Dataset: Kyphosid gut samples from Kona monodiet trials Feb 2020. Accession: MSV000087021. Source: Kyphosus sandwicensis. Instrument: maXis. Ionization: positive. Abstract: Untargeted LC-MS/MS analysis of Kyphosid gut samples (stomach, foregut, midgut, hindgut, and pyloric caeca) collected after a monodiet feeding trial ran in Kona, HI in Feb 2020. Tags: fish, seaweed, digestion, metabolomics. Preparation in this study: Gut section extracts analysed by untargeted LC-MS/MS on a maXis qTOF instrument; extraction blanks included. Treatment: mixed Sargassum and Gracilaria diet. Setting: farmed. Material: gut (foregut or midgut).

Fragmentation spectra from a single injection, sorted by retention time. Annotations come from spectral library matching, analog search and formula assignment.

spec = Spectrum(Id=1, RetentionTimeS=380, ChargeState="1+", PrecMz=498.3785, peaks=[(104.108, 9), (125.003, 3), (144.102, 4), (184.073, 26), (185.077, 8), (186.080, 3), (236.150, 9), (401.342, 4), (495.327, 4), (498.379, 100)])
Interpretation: LDGTS 18:2, C28H51NO6, [M+H]+; lyso-DGTS or lyso-DGTA betaine lipid by its class-specific fragments.
Fragment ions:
144.102 = C7H14NO2+
236.150 = C10H22NO5+
401.342 = C27H45O2+ (loss of CH7NO4)
498.379 = C28H52NO6+ precursor

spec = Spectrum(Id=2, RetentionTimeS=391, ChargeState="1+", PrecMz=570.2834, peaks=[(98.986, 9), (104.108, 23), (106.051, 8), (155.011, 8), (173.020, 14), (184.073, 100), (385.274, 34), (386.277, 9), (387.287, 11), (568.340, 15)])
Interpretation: Likely formula C28H44NO9P ([M+H]+, ion C28H45NO9P+). Class: Glycerophospholipids.
Fragment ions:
104.108 = C5H14NO+
106.051 = C3H8NO3+
155.011 = C3H8O5P+
173.020 = C3H10O6P+
184.073 = C5H15NO4P+
385.274 = C25H37O3+ (loss of C3H8NO6P)

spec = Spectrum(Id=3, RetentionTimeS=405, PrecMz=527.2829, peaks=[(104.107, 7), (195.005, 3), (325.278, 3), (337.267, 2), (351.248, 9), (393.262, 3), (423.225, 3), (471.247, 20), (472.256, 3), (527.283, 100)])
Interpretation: Not annotated.

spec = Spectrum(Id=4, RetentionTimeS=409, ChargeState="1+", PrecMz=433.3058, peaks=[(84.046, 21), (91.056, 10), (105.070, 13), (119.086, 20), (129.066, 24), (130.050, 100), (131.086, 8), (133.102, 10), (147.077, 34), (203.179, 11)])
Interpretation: FA 20:4 amide of glutamine, C25H40N2O4, [M+H]+ (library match). Double-bond position and branching are not determined. Compound class: N-acyl amide.
Fragment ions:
105.070 = C8H9+
119.086 = C9H11+
129.066 = C5H9N2O2+
130.050 = C5H8NO3+
131.086 = C10H11+
133.102 = C10H13+
147.077 = C5H11N2O3+
203.179 = C15H23+

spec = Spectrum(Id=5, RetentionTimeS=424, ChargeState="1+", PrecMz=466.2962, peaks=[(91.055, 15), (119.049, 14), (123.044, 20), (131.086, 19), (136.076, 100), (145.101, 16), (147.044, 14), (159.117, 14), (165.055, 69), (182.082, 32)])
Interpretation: [M+H]+ of FA 20:5 amide of tyrosine, C29H39NO4; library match, given at the level the spectrum supports. (N-acyl amide).
Fragment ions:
119.049 = C8H7O+
123.044 = C7H7O2+
131.086 = C10H11+
136.076 = C8H10NO+
145.101 = C11H13+
147.044 = C9H7O2+
159.117 = C12H15+
165.055 = C9H9O3+
182.082 = C9H12NO3+
